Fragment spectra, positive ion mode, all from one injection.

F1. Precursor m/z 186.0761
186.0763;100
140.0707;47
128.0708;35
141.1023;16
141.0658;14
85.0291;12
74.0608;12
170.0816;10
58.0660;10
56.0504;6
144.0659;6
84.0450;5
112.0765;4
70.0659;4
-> The ion is C8H12NO4+. (p = 0.99). Eluted at 8.3 min.
Peak formulas, by exact mass: 186.0763: C8H12NO4+ (precursor); 144.0659: C6H10NO3+ (C2H2O lost); 140.0707: C7H10NO2+ (CH2O2 lost); 128.0708: C6H10NO2+ (C2H2O2 lost); 112.0765: C6H10NO+ (C2H2O3 lost); 85.0291: C4H5O2+ (C4H7NO2 lost); 84.0450: C4H6NO+ (C4H6O3 lost); 74.0608: C3H8NO+ (C5H4O3 lost); 70.0659: C4H8N+ (C4H4O4 lost); 58.0660: C3H8N+ (C5H4O4 lost); 56.0504: C3H6N+ (C5H6O4 lost)

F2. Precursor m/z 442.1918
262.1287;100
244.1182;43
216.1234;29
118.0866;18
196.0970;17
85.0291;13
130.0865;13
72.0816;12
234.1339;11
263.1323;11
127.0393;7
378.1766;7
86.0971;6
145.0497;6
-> The ion is C17H32NO12+. (p = 1.00). Eluted at 8.2 min.
Peak formulas, by exact mass: 378.1766: C16H28NO9+ (CH2O2 + H2O lost); 262.1287: C11H20NO6+ (C6H12O6 lost); 244.1182: C11H18NO5+ (C6H14O7 lost); 234.1339: C10H20NO5+; 216.1234: C10H18NO4+; 196.0970: C10H14NO3+; 145.0497: C6H9O4+; 130.0865: C6H12NO2+; 127.0393: C6H7O3+; 118.0866: C5H12NO2+; 86.0971: C5H12N+; 85.0291: C4H5O2+; 72.0816: C4H10N+

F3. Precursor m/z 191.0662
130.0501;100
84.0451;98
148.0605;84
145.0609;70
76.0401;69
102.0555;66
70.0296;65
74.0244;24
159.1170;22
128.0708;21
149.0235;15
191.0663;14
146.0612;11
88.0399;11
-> Likely formula C6H10N2O5 ([M+H]+, ion C6H11N2O5+). (p = 0.97). Eluted at 8.0 min.
Possible structures for C6H10N2O5 [M+H]+ (probability): N-carbamyl-glutamine, NC(=O)NC(CCC(=O)O)C(=O)O (0.25); not listed (0.75)
Peak formulas, by exact mass: 191.0663: C6H11N2O5+ (precursor); 148.0605: C5H10NO4+ (HNCO lost); 145.0609: C5H9N2O3+ (CH2O2 lost); 130.0501: C5H8NO3+ (CH3NO2 lost); 102.0555: C4H8NO2+ (C2H3NO3 lost); 88.0399: C3H6NO2+ (C3H5NO3 lost); 84.0451: C4H6NO+ (C2H5NO4 lost); 76.0401: C2H6NO2+ (C4H5NO3 lost); 74.0244: C2H4NO2+ (C4H7NO3 lost); 70.0296: C3H4NO+ (C3H7NO4 lost)

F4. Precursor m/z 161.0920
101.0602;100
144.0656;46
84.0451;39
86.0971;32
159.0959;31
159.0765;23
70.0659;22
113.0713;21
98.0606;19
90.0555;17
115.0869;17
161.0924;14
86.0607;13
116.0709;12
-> Likely formula C6H12N2O3 ([M+H]+, ion C6H13N2O3+). (p = 0.84). Eluted at 8.6 min.
Peak formulas, by exact mass: 161.0924: C6H13N2O3+ (precursor); 144.0656: C6H10NO3+ (NH3 lost); 116.0709: C5H10NO2+ (CH3NO lost); 115.0869: C5H11N2O+ (CH2O2 lost); 113.0713: C5H9N2O+ (CH4O2 lost); 101.0602: C5H9O2+ (CH4N2O lost); 98.0606: C5H8NO+ (CH5NO2 lost); 90.0555: C3H8NO2+ (C3H5NO lost); 86.0971: C5H12N+ (CHNO3 lost); 86.0607: C4H8NO+ (C2H5NO2 lost); 84.0451: C4H6NO+ (C2H7NO2 lost); 70.0659: C4H8N+ (C2H5NO3 lost)

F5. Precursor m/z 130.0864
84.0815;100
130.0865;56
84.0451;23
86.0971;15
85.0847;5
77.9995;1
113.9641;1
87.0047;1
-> The ion is C6H12NO2+. (p = 1.00). Eluted at 8.2 min.
Peak formulas, by exact mass: 130.0865: C6H12NO2+ (precursor); 86.0971: C5H12N+ (CO2 lost); 84.0815: C5H10N+ (CH2O2 lost); 84.0451: C4H6NO+ (C2H6O lost)

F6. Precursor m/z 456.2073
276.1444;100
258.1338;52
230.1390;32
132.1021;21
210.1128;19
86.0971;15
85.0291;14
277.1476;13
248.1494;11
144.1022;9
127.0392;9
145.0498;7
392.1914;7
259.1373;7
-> Likely formula C18H33NO12 ([M+H]+, ion C18H34NO12+). (p = 0.98). Eluted at 8.2 min.
Possible structures for C18H33NO12 [M+H]+ (probability): CC(C)CC(NCC1(O)OCC(O)C(OC2OC(CO)C(O)C(O)C2O)C1O)C(=O)O (0.23); CC(C)CC(NCC1(O)OC(CO)C(OC2OC(CO)C(O)C(O)C2O)C1O)C(=O)O (0.13); not listed (0.64)
Peak formulas, by exact mass: 276.1444: C12H22NO6+ (C6H12O6 lost); 258.1338: C12H20NO5+ (C6H14O7 lost); 248.1494: C11H22NO5+; 230.1390: C11H20NO4+; 210.1128: C11H16NO3+; 145.0498: C6H9O4+; 144.1022: C7H14NO2+; 132.1021: C6H14NO2+; 127.0392: C6H7O3+; 86.0971: C5H12N+; 85.0291: C4H5O2+

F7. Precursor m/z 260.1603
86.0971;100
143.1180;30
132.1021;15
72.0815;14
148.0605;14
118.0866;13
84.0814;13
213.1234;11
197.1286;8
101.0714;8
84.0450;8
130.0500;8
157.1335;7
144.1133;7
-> Level 3: related to the [M+H]+ ion of Gly-Ile, CCC(C)C(NC(=O)CN)C(=O)O, with +C3H5NO (+71.0371 Da). Likely C11H21N3O4, observed as [M+H]+. The scaffold is a hypothesis. Eluted at 8.5 min.
Peak formulas, by exact mass: 197.1286: C10H17N2O2+ (CH5NO2 lost); 157.1335: C8H17N2O+ (C3H5NO3 lost); 143.1180: C7H15N2O+ (C4H7NO3 lost); 132.1021: C6H14NO2+ (C5H8N2O2 lost); 130.0500: C5H8NO3+ (C6H14N2O lost); 118.0866: C5H12NO2+ (C6H10N2O2 lost); 86.0971: C5H12N+ (C6H10N2O4 lost); 84.0814: C5H10N+ (C6H12N2O4 lost); 84.0450: C4H6NO+ (C7H16N2O3 lost); 72.0815: C4H10N+ (C7H12N2O4 lost)

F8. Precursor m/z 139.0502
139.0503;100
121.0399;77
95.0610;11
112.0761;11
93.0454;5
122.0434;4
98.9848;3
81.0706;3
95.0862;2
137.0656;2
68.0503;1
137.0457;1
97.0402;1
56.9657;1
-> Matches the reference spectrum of Urocanic acid. Formula C6H6N2O2, ion [M+H]+, structure O=C(O)C=Cc1c[nH]cn1. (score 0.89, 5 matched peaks). Eluted at 8.2 min.
Peak formulas, by exact mass: 139.0503: C6H7N2O2+ (precursor); 121.0399: C6H5N2O+ (H2O lost); 97.0402: C4H5N2O+ (C2H2O lost); 95.0610: C5H7N2+ (CO2 lost); 93.0454: C5H5N2+ (CH2O2 lost)

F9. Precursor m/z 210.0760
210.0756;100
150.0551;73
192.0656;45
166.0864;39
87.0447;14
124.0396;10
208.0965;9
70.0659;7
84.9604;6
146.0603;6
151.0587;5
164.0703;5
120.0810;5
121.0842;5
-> Likely formula C10H11NO4 ([M+H]+, ion C10H12NO4+). (p = 0.84). Eluted at 8.0 min.
Peak formulas, by exact mass: 210.0756: C10H12NO4+ (precursor); 192.0656: C10H10NO3+ (H2O lost); 166.0864: C9H12NO2+ (CO2 lost); 164.0703: C9H10NO2+ (CH2O2 lost); 150.0551: C8H8NO2+ (C2H4O2 lost); 146.0603: C9H8NO+ (CH2O2 + H2O lost); 124.0396: C6H6NO2+ (C4H6O2 lost); 120.0810: C8H10N+ (C2H2O4 lost); 87.0447: C4H7O2+ (C6H5NO2 lost); 70.0659: C4H8N+ (C6H4O4 lost)

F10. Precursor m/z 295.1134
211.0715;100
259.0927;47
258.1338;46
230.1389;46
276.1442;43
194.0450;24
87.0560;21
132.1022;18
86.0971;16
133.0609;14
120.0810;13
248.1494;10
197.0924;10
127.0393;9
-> Likely formula C10H18N2O8 ([M+H]+, ion C10H19N2O8+). (p = 0.95). Eluted at 8.1 min.
Possible structures for C10H18N2O8 [M+H]+ (probability): Fructose-asparagine, NC(=O)CC(NCC(=O)C(O)C(O)C(O)CO)C(=O)O (0.09); NC(=O)CC(N)C(=O)OC(C=O)C(O)C(O)C(O)CO (0.06); NC(=O)CC(NC(C=O)C(O)C(O)C(O)CO)C(=O)O (in silico) (0.05); not listed (0.80)
Peak formulas, by exact mass: 259.0927: C10H15N2O6+ (2 H2O lost); 211.0715: C9H11N2O4+ (CH8O4 lost); 197.0924: C9H13N2O3+ (CH6O5 lost); 194.0450: C9H8NO4+ (CH11NO4 lost); 133.0609: C4H9N2O3+ (C6H10O5 lost); 132.1022: C6H14NO2+ (C4H5NO6 lost); 127.0393: C6H7O3+ (C4H12N2O5 lost); 120.0810: C8H10N+ (C2H9NO8 lost); 87.0560: C3H7N2O+; 86.0971: C5H12N+

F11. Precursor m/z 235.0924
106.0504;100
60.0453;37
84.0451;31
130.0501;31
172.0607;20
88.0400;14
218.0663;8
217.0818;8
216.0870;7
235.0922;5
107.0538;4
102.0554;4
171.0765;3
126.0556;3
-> Likely formula C8H14N2O6 ([M+H]+, ion C8H15N2O6+). (p = 0.99). Eluted at 8.1 min.
Possible structures for C8H14N2O6 [M+H]+ (probability): NC(CCC(=O)NC(CO)C(=O)O)C(=O)O (0.56); not listed (0.44)
Peak formulas, by exact mass: 235.0922: C8H15N2O6+ (precursor); 218.0663: C8H12NO6+ (NH3 lost); 217.0818: C8H13N2O5+ (H2O lost); 172.0607: C7H10NO4+ (CH5NO2 lost); 130.0501: C5H8NO3+ (C3H7NO3 lost); 106.0504: C3H8NO3+ (C5H7NO3 lost); 88.0400: C3H6NO2+ (C5H9NO4 lost); 84.0451: C4H6NO+ (C4H9NO5 lost); 60.0453: C2H6NO+ (C6H9NO5 lost)

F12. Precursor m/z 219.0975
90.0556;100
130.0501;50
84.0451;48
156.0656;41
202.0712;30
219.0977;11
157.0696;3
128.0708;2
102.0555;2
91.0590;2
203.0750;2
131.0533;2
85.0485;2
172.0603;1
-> The ion is C8H15N2O5+. Class: Carboxylic acids and derivatives. (p = 1.00). Eluted at 8.0 min.
Peak formulas, by exact mass: 219.0977: C8H15N2O5+ (precursor); 202.0712: C8H12NO5+ (NH3 lost); 156.0656: C7H10NO3+ (CH5NO2 lost); 130.0501: C5H8NO3+ (C3H7NO2 lost); 90.0556: C3H8NO2+ (C5H7NO3 lost); 84.0451: C4H6NO+ (C4H9NO4 lost)

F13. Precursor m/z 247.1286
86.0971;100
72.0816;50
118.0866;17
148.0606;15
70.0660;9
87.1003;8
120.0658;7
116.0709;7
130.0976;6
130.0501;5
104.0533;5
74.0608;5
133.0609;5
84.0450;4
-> Likely formula C10H18N2O5 ([M+H]+, ion C10H19N2O5+). (p = 0.94). Eluted at 8.5 min.
Possible structures for C10H18N2O5 [M+H]+ (probability): Val-Glu, CC(C)C(N)C(=O)NC(CCC(=O)O)C(=O)O (0.30); gamma-glutamylvaline, CC(C)C(NC(=O)CCC(N)C(=O)O)C(=O)O (0.04); not listed (0.66)
Peak formulas, by exact mass: 148.0606: C5H10NO4+ (C5H9NO lost); 133.0609: C4H9N2O3+ (C6H10O2 lost); 130.0501: C5H8NO3+ (C5H11NO2 lost); 120.0658: C4H10NO3+ (C6H9NO2 lost); 118.0866: C5H12NO2+ (C5H7NO3 lost); 116.0709: C5H10NO2+ (C5H9NO3 lost); 86.0971: C5H12N+ (C5H7NO5 lost); 84.0450: C4H6NO+ (C6H13NO4 lost); 74.0608: C3H8NO+ (C7H11NO4 lost); 72.0816: C4H10N+ (C6H9NO5 lost); 70.0660: C4H8N+ (C6H11NO5 lost)

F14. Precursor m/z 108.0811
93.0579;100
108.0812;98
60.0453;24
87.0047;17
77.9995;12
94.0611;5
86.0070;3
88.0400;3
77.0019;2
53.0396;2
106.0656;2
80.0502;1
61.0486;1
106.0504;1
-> Likely formula C7H9N ([M+H]+, ion C7H10N+). (p = 0.96). Eluted at 8.4 min.
Possible structures for C7H9N [M+H]+ (probability): N-Methylaniline, CNc1ccccc1 (0.11); 4-ethylpyridine, CCc1ccncc1 (0.06); o-Toluidine, Cc1ccccc1N (0.06); 3-ethylpyridine, CCc1cccnc1 (0.05); not listed (0.72)
Peak formulas, by exact mass: 108.0812: C7H10N+ (precursor); 93.0579: C6H7N+•

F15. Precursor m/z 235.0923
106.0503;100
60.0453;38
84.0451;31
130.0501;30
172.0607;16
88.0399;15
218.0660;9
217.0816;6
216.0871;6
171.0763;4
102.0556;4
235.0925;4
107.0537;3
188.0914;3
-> Likely formula C8H14N2O6 ([M+H]+, ion C8H15N2O6+). (p = 1.00). Eluted at 8.3 min.
Possible structures for C8H14N2O6 [M+H]+ (probability): NC(CCC(=O)NC(CO)C(=O)O)C(=O)O (0.56); not listed (0.44)
Peak formulas, by exact mass: 235.0925: C8H15N2O6+ (precursor); 218.0660: C8H12NO6+ (NH3 lost); 217.0816: C8H13N2O5+ (H2O lost); 172.0607: C7H10NO4+ (CH5NO2 lost); 171.0763: C7H11N2O3+ (CH2O2 + H2O lost); 130.0501: C5H8NO3+ (C3H7NO3 lost); 106.0503: C3H8NO3+ (C5H7NO3 lost); 88.0399: C3H6NO2+ (C5H9NO4 lost); 84.0451: C4H6NO+ (C4H9NO5 lost); 60.0453: C2H6NO+ (C6H9NO5 lost)

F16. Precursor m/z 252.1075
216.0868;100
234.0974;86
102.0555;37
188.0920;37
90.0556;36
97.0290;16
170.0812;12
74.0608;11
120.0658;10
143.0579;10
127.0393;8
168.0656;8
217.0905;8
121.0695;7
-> Likely formula C9H17NO7 ([M+H]+, ion C9H18NO7+). (p = 0.97). Eluted at 8.1 min.
Possible structures for C9H17NO7 [M+H]+ (probability): N-(1-Deoxy-1-fructosyl)alanine, CC(NCC1(O)OC(CO)C(O)C1O)C(=O)O (0.21); N-(1-deoxy-fructopyranos-1-yl)-alanine betaine, CC(NCC1(O)OCC(O)C(O)C1O)C(=O)O (0.16); CC(NC(C=O)C(O)C(O)C(O)CO)C(=O)O (0.14); CC(NCC(=O)C(O)C(O)C(O)CO)C(=O)O (0.04); not listed (0.45)
Peak formulas, by exact mass: 234.0974: C9H16NO6+ (H2O lost); 216.0868: C9H14NO5+ (2 H2O lost); 188.0920: C8H14NO4+ (CH2O2 + H2O lost); 170.0812: C8H12NO3+ (CH6O4 lost); 168.0656: C8H10NO3+ (CH8O4 lost); 127.0393: C6H7O3+ (C3H11NO4 lost); 120.0658: C4H10NO3+ (C5H8O4 lost); 102.0555: C4H8NO2+ (C5H10O5 lost); 97.0290: C5H5O2+ (C4H13NO5 lost); 90.0556: C3H8NO2+ (C6H10O5 lost); 74.0608: C3H8NO+ (C6H10O6 lost)

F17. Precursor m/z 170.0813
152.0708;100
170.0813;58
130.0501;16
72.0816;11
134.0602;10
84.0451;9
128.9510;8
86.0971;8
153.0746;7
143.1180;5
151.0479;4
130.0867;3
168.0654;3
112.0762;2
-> Likely formula C8H11NO3 ([M+H]+, ion C8H12NO3+). (p = 0.92). Eluted at 8.7 min.
Possible structures for C8H11NO3 [M+H]+ (probability): pyridoxine, Cc1ncc(CO)c(CO)c1O (0.35); not listed (0.65)
Peak formulas, by exact mass: 170.0813: C8H12NO3+ (precursor); 152.0708: C8H10NO2+ (H2O lost); 134.0602: C8H8NO+ (2 H2O lost); 130.0501: C5H8NO3+ (C3H4 lost); 86.0971: C5H12N+ (C3O3 lost); 84.0451: C4H6NO+ (C4H6O2 lost); 72.0816: C4H10N+ (C4H2O3 lost)

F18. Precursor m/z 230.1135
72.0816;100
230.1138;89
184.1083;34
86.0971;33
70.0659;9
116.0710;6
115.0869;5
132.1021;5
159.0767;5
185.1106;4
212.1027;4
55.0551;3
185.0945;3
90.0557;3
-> The ion is C9H16N3O4+. (p = 0.97). Eluted at 8.3 min.
Peak formulas, by exact mass: 230.1138: C9H16N3O4+ (precursor); 184.1083: C8H14N3O2+ (CH2O2 lost); 159.0767: C6H11N2O3+ (C3H5NO lost); 132.1021: C6H14NO2+ (C3H2N2O2 lost); 116.0710: C5H10NO2+ (C4H6N2O2 lost); 115.0869: C5H11N2O+ (C4H5NO3 lost); 86.0971: C5H12N+ (C4H4N2O4 lost); 72.0816: C4H10N+ (C5H6N2O4 lost); 70.0659: C4H8N+ (C5H8N2O4 lost)

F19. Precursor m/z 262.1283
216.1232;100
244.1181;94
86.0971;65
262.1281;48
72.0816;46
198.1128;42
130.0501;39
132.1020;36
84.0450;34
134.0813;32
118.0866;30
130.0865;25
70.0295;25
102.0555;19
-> The ion is C11H20NO6+. (p = 0.99). Eluted at 8.0 min.
Peak formulas, by exact mass: 262.1281: C11H20NO6+ (precursor); 244.1181: C11H18NO5+ (H2O lost); 216.1232: C10H18NO4+ (CH2O2 lost); 198.1128: C10H16NO3+ (CH2O2 + H2O lost); 134.0813: C5H12NO3+ (C6H8O3 lost); 132.1020: C6H14NO2+ (C5H6O4 lost); 130.0865: C6H12NO2+ (C5H8O4 lost); 130.0501: C5H8NO3+ (C6H12O3 lost); 118.0866: C5H12NO2+ (C6H8O4 lost); 102.0555: C4H8NO2+ (C7H12O4 lost); 86.0971: C5H12N+ (C6H8O6 lost); 84.0450: C4H6NO+ (C7H14O5 lost); 72.0816: C4H10N+ (C7H10O6 lost); 70.0295: C3H4NO+ (C8H16O5 lost)

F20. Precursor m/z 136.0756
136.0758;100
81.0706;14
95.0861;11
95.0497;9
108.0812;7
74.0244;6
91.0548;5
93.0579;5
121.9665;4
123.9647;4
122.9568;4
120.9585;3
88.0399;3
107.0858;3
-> The ion is C8H10NO+. (p = 0.93). Eluted at 8.5 min.
Peak formulas, by exact mass: 136.0758: C8H10NO+ (precursor); 108.0812: C7H10N+ (CO lost); 95.0497: C6H7O+ (C2H3N lost); 93.0579: C6H7N+•; 91.0548: C7H7+ (CH3NO lost); 81.0706: C6H9+ (C2HNO lost)

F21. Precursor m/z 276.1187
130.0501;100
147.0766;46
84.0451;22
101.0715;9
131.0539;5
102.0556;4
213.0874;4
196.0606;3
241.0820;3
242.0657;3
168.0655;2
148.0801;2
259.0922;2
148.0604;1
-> The ion is C10H18N3O6+. (p = 1.00). Eluted at 8.4 min.
Peak formulas, by exact mass: 147.0766: C5H11N2O3+ (C5H7NO3 lost); 130.0501: C5H8NO3+ (C5H10N2O3 lost); 102.0556: C4H8NO2+ (C6H10N2O4 lost); 101.0715: C4H9N2O+ (C6H9NO5 lost); 84.0451: C4H6NO+ (C6H12N2O5 lost)

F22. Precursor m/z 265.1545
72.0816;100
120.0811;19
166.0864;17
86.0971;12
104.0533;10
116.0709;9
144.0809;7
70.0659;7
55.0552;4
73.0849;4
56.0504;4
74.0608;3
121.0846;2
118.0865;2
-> [M+H]+ of Valylphenylalanine (C14H20N2O3); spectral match. CC(C)C(N)C(=O)NC(Cc1ccccc1)C(=O)O. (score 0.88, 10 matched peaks). Eluted at 8.4 min.
Peak formulas, by exact mass: 166.0864: C9H12NO2+ (piece *NC(Cc1ccccc1)C(=O)O); 120.0811: C8H10N+ phenylalanine immonium; 116.0709: C5H10NO2+ (C9H11NO lost); 86.0971: C5H12N+ (C9H9NO3 lost); 72.0816: C4H10N+ valine immonium; 70.0659: C4H8N+ (C10H13NO3 lost); 56.0504: C3H6N+; 55.0552: C4H7+

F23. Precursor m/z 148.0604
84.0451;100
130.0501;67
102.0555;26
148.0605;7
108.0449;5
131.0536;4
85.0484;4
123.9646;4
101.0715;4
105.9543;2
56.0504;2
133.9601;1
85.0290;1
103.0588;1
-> Putatively glutamic acid (C5H9NO4, [M+H]+): NC(CCC(=O)O)C(=O)O. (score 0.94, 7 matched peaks). Eluted at 8.3 min.
Peak formulas, by exact mass: 148.0605: C5H10NO4+ (precursor); 130.0501: C5H8NO3+ (H2O lost); 102.0555: C4H8NO2+ (CH2O2 lost); 85.0290: C4H5O2+ (CH5NO2 lost); 84.0451: C4H6NO+ (CH2O2 + H2O lost); 56.0504: C3H6N+ (C2H4O4 lost)

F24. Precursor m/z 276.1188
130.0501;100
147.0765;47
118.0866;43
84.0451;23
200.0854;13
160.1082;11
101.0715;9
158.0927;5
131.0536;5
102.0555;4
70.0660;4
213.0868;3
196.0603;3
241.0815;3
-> The ion is C10H18N3O6+. (p = 1.00). Eluted at 8.7 min.
Peak formulas, by exact mass: 160.1082: C6H14N3O2+ (C4H4O4 lost); 158.0927: C6H12N3O2+ (C4H6O4 lost); 147.0765: C5H11N2O3+ (C5H7NO3 lost); 130.0501: C5H8NO3+ (C5H10N2O3 lost); 118.0866: C5H12NO2+ (C5H6N2O4 lost); 102.0555: C4H8NO2+ (C6H10N2O4 lost); 101.0715: C4H9N2O+ (C6H9NO5 lost); 84.0451: C4H6NO+ (C6H12N2O5 lost)

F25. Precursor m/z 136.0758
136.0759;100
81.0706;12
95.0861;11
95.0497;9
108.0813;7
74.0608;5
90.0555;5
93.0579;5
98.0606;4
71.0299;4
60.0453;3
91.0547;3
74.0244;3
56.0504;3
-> The ion is C8H10NO+. (p = 0.93). Eluted at 8.7 min.
Peak formulas, by exact mass: 136.0759: C8H10NO+ (precursor); 108.0813: C7H10N+ (CO lost); 98.0606: C5H8NO+ (C3H2 lost); 95.0497: C6H7O+ (C2H3N lost); 93.0579: C6H7N+•; 91.0547: C7H7+ (CH3NO lost); 81.0706: C6H9+ (C2HNO lost); 60.0453: C2H6NO+ (C6H4 lost); 56.0504: C3H6N+ (C5H4O lost)

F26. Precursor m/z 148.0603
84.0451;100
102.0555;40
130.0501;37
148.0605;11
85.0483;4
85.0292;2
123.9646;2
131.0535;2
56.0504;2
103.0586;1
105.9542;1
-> [M+H]+, C5H9NO4, NC(CCC(=O)O)C(=O)O, glutamic acid [level 2]. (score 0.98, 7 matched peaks). Eluted at 8.1 min.
Peak formulas, by exact mass: 148.0605: C5H10NO4+ (precursor); 130.0501: C5H8NO3+ (H2O lost); 102.0555: C4H8NO2+ (CH2O2 lost); 85.0292: C4H5O2+ (CH5NO2 lost); 84.0451: C4H6NO+ (CH2O2 + H2O lost); 56.0504: C3H6N+ (C2H4O4 lost)

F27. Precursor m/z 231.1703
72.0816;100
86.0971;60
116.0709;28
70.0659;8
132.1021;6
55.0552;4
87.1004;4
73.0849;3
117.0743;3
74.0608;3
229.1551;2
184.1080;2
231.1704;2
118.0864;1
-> Likely formula C11H22N2O3 ([M+H]+, ion C11H23N2O3+). (p = 0.99). Eluted at 8.5 min.
Peak formulas, by exact mass: 231.1704: C11H23N2O3+ (precursor); 132.1021: C6H14NO2+ (C5H9NO lost); 116.0709: C5H10NO2+ (C6H13NO lost); 86.0971: C5H12N+ (C6H11NO3 lost); 72.0816: C4H10N+ (C7H13NO3 lost); 70.0659: C4H8N+ (C7H15NO3 lost)

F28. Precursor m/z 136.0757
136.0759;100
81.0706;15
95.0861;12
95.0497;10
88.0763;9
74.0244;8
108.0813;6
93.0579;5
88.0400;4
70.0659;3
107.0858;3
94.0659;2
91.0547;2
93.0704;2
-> The ion is C8H10NO+. (p = 0.93). Eluted at 8.3 min.
Peak formulas, by exact mass: 136.0759: C8H10NO+ (precursor); 108.0813: C7H10N+ (CO lost); 95.0497: C6H7O+ (C2H3N lost); 94.0659: C6H8N+ (C2H2O lost); 93.0704: C7H9+ (HNCO lost); 93.0579: C6H7N+•; 91.0547: C7H7+ (CH3NO lost); 81.0706: C6H9+ (C2HNO lost); 70.0659: C4H8N+ (C4H2O lost)

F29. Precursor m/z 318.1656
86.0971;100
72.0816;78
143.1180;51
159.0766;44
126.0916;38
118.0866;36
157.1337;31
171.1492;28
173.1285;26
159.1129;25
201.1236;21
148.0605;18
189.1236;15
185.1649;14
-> Likely formula C13H23N3O6 ([M+H]+, ion C13H24N3O6+). (p = 0.99). Eluted at 8.5 min.
Possible structures for C13H23N3O6 [M+H]+ (probability): Leu-Gly-Glu, CC(C)CC(N)C(=O)NCC(=O)NC(CCC(=O)O)C(=O)O (0.05); Gly-Ile-Glu, CCC(C)C(NC(=O)CN)C(=O)NC(CCC(=O)O)C(=O)O (0.04); Ala-Val-Glu, CC(N)C(=O)NC(C(=O)NC(CCC(=O)O)C(=O)O)C(C)C (0.04); Gly-Leu-Glu, CC(C)CC(NC(=O)CN)C(=O)NC(CCC(=O)O)C(=O)O (0.03); not listed (0.84)
Peak formulas, by exact mass: 201.1236: C9H17N2O3+ (C4H7NO3 lost); 189.1236: C8H17N2O3+ (C5H7NO3 lost); 185.1649: C10H21N2O+ (C3H3NO5 lost); 173.1285: C8H17N2O2+ (C5H7NO4 lost); 171.1492: C9H19N2O+ (C4H5NO5 lost); 159.1129: C7H15N2O2+ (C6H9NO4 lost); 159.0766: C6H11N2O3+ (C7H13NO3 lost); 157.1337: C8H17N2O+ (C5H7NO5 lost); 148.0605: C5H10NO4+ (C8H14N2O2 lost); 143.1180: C7H15N2O+ (C6H9NO5 lost); 126.0916: C7H12NO+ (C6H12N2O5 lost); 118.0866: C5H12NO2+; 86.0971: C5H12N+; 72.0816: C4H10N+

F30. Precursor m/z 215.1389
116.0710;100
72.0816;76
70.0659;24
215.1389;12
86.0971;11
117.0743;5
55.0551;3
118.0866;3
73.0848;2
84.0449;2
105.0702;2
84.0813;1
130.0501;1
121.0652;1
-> [M+H]+ of Valylproline (C10H18N2O3); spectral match. CC(C)C(N)C(=O)N1CCCC1C(=O)O. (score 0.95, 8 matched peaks). Eluted at 8.5 min.
Peak formulas, by exact mass: 215.1389: C10H19N2O3+ (precursor); 118.0866: C5H12NO2+ (C5H7NO lost); 116.0710: C5H10NO2+ (piece *N1CCCC1C(=O)O); 86.0971: C5H12N+ (C5H7NO3 lost); 84.0813: C5H10N+ (C5H9NO3 lost); 84.0449: C4H6NO+ (C6H13NO2 lost); 72.0816: C4H10N+ valine immonium; 70.0659: C4H8N+ pyrrolinium (proline/pyrrolidine immonium); 55.0551: C4H7+ (C6H12N2O3 lost)

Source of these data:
Source: Streptomyces nojiriensis
Instrument: Q Exactive HF
Strain: JCM 3382
Genotype: wild type
Material: culture extract
Genome: CP071139
Title: LC-MS/MS analaysis of Streptomyces nojiriensis JCM 3382 for secondary metabolite screening
Keywords: Streptomyces nojiriensis JCM 3382, antibiotics, nojirimycin, biosynthetic gene cluster, secondary metabolism, comparative genomics
